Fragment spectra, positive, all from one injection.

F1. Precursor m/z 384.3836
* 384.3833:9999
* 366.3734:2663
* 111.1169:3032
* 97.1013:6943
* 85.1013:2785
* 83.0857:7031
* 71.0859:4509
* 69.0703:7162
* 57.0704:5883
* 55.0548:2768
The ion is C24H50NO2+. Likely class: Fatty Acyls. (p = 0.93). Observed at 6.7 min.
Peak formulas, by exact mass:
384.3833 precursor
366.3734 C24H48NO+ (H2O lost)
111.1169 C8H15+
97.1013 C7H13+
85.1013 C6H13+
83.0857 C6H11+
71.0859 C5H11+
69.0703 C5H9+
57.0704 C4H9+
55.0548 C4H7+

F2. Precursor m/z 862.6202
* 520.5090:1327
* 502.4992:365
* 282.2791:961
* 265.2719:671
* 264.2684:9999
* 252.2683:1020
[M+H]+ of Hex2Cer 18:1;O2/16:0, C46H87NO13; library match, given at the level the spectrum supports. Double-bond positions are not determined. Observed at 6.7 min.
Peak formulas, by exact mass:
520.5090 C34H66NO2+
502.4992 C34H64NO+
282.2791 C18H36NO+
264.2684 C18H34N+
252.2683 C17H34N+

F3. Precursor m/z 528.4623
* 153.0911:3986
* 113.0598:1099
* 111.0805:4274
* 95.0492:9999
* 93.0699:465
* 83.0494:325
Best formula C31H58O5 as [M+NH4]+; not identified further. Observed at 6.7 min.
Peak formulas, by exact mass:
153.0911 C9H13O2+
113.0598 C6H9O2+
111.0805 C7H11O+
95.0492 C6H7O+
93.0699 C7H9+

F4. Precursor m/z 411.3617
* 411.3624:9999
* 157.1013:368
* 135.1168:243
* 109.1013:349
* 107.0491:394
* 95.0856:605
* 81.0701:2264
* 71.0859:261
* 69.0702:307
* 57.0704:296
The ion is C29H47O+. Likely class: Steroids and steroid derivatives. (p = 1.00). Observed at 6.9 min.
Peak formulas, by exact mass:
411.3624 precursor
157.1013 C12H13+
135.1168 C10H15+
109.1013 C8H13+
107.0491 C7H7O+
95.0856 C7H11+
81.0701 C6H9+
71.0859 C5H11+
69.0702 C5H9+
57.0704 C4H9+

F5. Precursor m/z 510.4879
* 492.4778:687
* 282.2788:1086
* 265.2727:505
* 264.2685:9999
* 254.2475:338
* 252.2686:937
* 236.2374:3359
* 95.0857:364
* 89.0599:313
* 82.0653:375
Fragments are those of a ceramide. Mass fits Cer 32:1;O2, C32H63NO3, as [M+H]+. Sum composition; the individual chains are not resolved. Observed at 7.0 min.
Peak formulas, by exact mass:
492.4778 C32H62NO2+ (H2O lost)
282.2788 C18H36NO+
264.2685 C18H34N+
252.2686 C17H34N+
236.2374 C16H30N+

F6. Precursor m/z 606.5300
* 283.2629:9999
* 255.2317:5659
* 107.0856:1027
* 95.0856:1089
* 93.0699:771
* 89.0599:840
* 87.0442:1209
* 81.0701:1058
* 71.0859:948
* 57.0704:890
Ion C34H72NO7+, likely [M+NH4]+ of C34H68O7; structure open. (p = 0.90). Observed at 7.0 min.
Peak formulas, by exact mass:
283.2629 C18H35O2+
255.2317 C16H31O2+
107.0856 C8H11+
95.0856 C7H11+
93.0699 C7H9+
87.0442 C4H7O2+
81.0701 C6H9+
71.0859 C5H11+
57.0704 C4H9+
Possible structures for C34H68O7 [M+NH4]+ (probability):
CCCCCCCCCCCCCC(=O)OCCOCCOCCOCCOCCOCCCCCCCCCC (in silico) 0.09
CCCCCCCCCCCCCCCC(=O)OCCOCCOCCOCCOCCOCCCCCCCC 0.05
something else 0.86

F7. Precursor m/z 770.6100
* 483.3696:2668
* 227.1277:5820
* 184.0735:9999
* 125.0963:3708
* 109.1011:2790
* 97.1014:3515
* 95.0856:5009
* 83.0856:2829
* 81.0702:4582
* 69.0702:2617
ether phosphatidylcholine; PC O-36:3; C44H84NO7P; [M+H]+. Sum composition; the individual chains are not resolved. Observed at 7.0 min.
Peak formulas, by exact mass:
227.1277 C12H19O4+
184.0735 C5H15NO4P+
109.1011 C8H13+
97.1014 C7H13+
95.0856 C7H11+
83.0856 C6H11+
81.0702 C6H9+
69.0702 C5H9+

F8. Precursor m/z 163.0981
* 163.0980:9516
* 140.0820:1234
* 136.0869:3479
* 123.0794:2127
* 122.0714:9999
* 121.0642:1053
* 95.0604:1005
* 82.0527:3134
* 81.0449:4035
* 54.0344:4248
The ion is C8H11N4+. (p = 1.00). Observed at 7.0 min.
Peak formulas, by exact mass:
163.0980 precursor
136.0869 C7H10N3+ (HCN lost)
122.0714 C6H8N3+ (C2H3N lost)
121.0642 C6H7N3+•
95.0604 C5H7N2+ (C3H4N2 lost)
81.0449 C4H5N2+ (C4H6N2 lost)
54.0344 C3H4N+ (C5H7N3 lost)

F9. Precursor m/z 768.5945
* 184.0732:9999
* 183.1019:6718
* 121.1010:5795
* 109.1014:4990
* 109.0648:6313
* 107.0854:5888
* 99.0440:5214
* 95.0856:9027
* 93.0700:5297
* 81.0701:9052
[M+H]+ of PC O-36:4, C44H82NO7P (rule-based lipid annotation). Only the total of carbons and double bonds is known. Observed at 7.0 min.
Peak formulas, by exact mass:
184.0732 C5H15NO4P+
183.1019 C10H15O3+
109.1014 C8H13+
109.0648 C7H9O+
107.0854 C8H11+
99.0440 C5H7O2+
95.0856 C7H11+
93.0700 C7H9+
81.0701 C6H9+

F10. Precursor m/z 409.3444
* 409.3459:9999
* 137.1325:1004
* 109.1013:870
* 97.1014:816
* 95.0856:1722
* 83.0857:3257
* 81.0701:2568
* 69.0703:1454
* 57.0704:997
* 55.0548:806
The ion is C29H45O+. Likely class: Steroids and steroid derivatives. (p = 0.99). Observed at 7.1 min.
Peak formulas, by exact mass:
409.3459 precursor
137.1325 C10H17+
109.1013 C8H13+
97.1014 C7H13+
95.0856 C7H11+
83.0857 C6H11+
81.0701 C6H9+
69.0703 C5H9+
57.0704 C4H9+
55.0548 C4H7+

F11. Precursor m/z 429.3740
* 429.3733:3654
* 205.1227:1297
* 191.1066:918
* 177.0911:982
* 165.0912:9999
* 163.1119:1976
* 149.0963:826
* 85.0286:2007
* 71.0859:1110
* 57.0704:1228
The ion is C29H49O2+. Likely class: Prenol lipids. (p = 0.99). Observed at 7.1 min.
Peak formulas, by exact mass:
429.3733 precursor
205.1227 C13H17O2+
191.1066 C12H15O2+
177.0911 C11H13O2+
165.0912 C10H13O2+
163.1119 C11H15O+
149.0963 C10H13O+
85.0286 C4H5O2+
71.0859 C5H11+
57.0704 C4H9+
Possible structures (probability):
Cc1c(C)c2c(c(C)c1O)C=CC(C)(CCCC(C)CCCC(C)CCCC(C)C)O2 as [M+H]+ 0.12
Tocopherylquinone, CC1=C(C)C(=O)C(CCC(C)(O)CCCC(C)CCCC(C)CCCC(C)C)=C(C)C1=O as [M+H-H2O]+ 0.09
Cc1c(C)c2c(c(C)c1O)CCC(C)(CCCC(C)CCCC(C)CCCC(C)(C)O)O2 as [M+H-H2O]+ 0.04
13-hydroxy-alpha-tocopherol, Cc1c(C)c2c(c(C)c1O)CCC(C)(CCCC(C)CCCC(C)CCCC(C)CO)O2 as [M+H-H2O]+ 0.03
something else 0.72

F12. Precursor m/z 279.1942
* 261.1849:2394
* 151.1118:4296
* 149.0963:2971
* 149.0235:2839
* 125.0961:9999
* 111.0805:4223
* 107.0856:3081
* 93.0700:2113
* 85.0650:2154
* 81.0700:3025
The ion is C17H27O3+. (p = 1.00). Observed at 7.1 min.
Peak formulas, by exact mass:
261.1849 C17H25O2+ (H2O lost)
151.1118 C10H15O+ (C7H12O2 lost)
149.0963 C10H13O+ (C7H14O2 lost)
111.0805 C7H11O+ (C10H16O2 lost)
107.0856 C8H11+ (C9H16O3 lost)
93.0700 C7H9+ (C10H18O3 lost)
85.0650 C5H9O+ (C12H18O2 lost)
81.0700 C6H9+ (C11H18O3 lost)

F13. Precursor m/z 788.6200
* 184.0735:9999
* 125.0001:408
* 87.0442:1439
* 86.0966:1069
[M+H]+ of PC 36:1, C44H86NO8P (rule-based lipid annotation). Sum composition; the individual chains are not resolved. Observed at 7.3 min.
Peak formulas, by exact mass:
184.0735 C5H15NO4P+
125.0001 C2H6O4P+
87.0442 C4H7O2+
86.0966 C5H12N+

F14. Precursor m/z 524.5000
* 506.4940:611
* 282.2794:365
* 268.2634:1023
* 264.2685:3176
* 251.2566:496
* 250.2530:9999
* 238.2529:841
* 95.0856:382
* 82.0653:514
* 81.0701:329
Ion C33H66NO3+, likely [M+H]+ of C33H65NO3; structure open. Likely class: Sphingolipids. (p = 0.97). Observed at 7.3 min.
Peak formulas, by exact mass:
506.4940 C33H64NO2+ (H2O lost)
268.2634 C17H34NO+
264.2685 C18H34N+
250.2530 C17H32N+
238.2529 C16H32N+
82.0653 C5H8N+

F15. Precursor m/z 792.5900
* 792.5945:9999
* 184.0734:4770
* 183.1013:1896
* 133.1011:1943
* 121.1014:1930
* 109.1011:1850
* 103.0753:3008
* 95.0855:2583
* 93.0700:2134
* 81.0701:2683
Level 3: PC O-38:6 | C46H82NO7P | [M+H]+. Sum composition; the individual chains are not resolved. Observed at 7.3 min.
Peak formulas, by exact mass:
792.5945 precursor
184.0734 C5H15NO4P+
183.1013 C10H15O3+
109.1011 C8H13+
103.0753 C5H11O2+
95.0855 C7H11+
93.0700 C7H9+
81.0701 C6H9+

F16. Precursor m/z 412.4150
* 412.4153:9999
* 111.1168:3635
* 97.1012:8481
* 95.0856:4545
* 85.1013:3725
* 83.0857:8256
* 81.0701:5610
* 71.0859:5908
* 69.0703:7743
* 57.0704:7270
Best ion formula, uncertain: C26H54NO2+. (p = 0.81). Observed at 7.4 min.
Peak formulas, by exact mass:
412.4153 precursor
111.1168 C8H15+
97.1012 C7H13+
95.0856 C7H11+
85.1013 C6H13+
83.0857 C6H11+
81.0701 C6H9+
71.0859 C5H11+
69.0703 C5H9+
57.0704 C4H9+

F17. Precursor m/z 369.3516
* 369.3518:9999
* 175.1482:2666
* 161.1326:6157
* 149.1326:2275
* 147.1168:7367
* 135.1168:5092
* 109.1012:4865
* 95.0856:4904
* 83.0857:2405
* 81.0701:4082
The ion is C27H45+. Likely class: Steroids and steroid derivatives. (p = 1.00). Observed at 7.4 min.
Peak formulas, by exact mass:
369.3518 precursor
175.1482 C13H19+ (C14H26 lost)
161.1326 C12H17+
149.1326 C11H17+
147.1168 C11H15+
135.1168 C10H15+
109.1012 C8H13+
95.0856 C7H11+
83.0857 C6H11+
81.0701 C6H9+

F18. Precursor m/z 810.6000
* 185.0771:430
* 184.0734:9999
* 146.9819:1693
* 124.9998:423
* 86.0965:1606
Ion C46H85NO8P+, likely [M+H]+ of C46H84NO8P; structure open. Likely class: Glycerophospholipids. (p = 0.92). Observed at 7.7 min.
Peak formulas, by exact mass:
184.0734 C5H15NO4P+
124.9998 C2H6O4P+
86.0965 C5H12N+

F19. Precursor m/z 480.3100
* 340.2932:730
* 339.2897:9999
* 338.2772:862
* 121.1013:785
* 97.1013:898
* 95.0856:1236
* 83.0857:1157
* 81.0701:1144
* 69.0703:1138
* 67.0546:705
Lipid: LPE 18:1 (C23H46NO7P, [M+H]+). Observed at 7.7 min.
Peak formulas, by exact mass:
339.2897 C21H39O3+ (C2H8NO4P lost)
97.1013 C7H13+
95.0856 C7H11+
83.0857 C6H11+
81.0701 C6H9+
69.0703 C5H9+
67.0546 C5H7+

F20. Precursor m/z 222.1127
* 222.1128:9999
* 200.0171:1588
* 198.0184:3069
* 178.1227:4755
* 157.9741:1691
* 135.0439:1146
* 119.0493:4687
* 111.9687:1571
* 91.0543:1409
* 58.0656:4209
The ion is C12H16NO3+. (p = 1.00). Observed at 8.2 min.
Peak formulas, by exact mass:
222.1128 precursor
178.1227 C11H16NO+ (CO2 lost)
135.0439 C8H7O2+ (C4H9NO lost)
119.0493 C8H7O+ (C4H9NO2 lost)
91.0543 C7H7+ (C5H9NO3 lost)
58.0656 C3H8N+ (C9H8O3 lost)
Possible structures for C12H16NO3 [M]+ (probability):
C[N+](C)(C)CC(=O)c1ccc(C(=O)O)cc1 (in silico) 0.10
C[N+](C)(C)C(C(=O)O)C(=O)c1ccccc1 (in silico) 0.10
something else 0.80

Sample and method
Source: Homo sapiens
Mass spectrometer: Q Exactive
Method: C18 positive ESI, Q Exactive
Clinical group: healthy
Material: oral cavity
Extract: ethanol-water (9:1)
Title: Amerindians UrbanizationGradient
MassIVE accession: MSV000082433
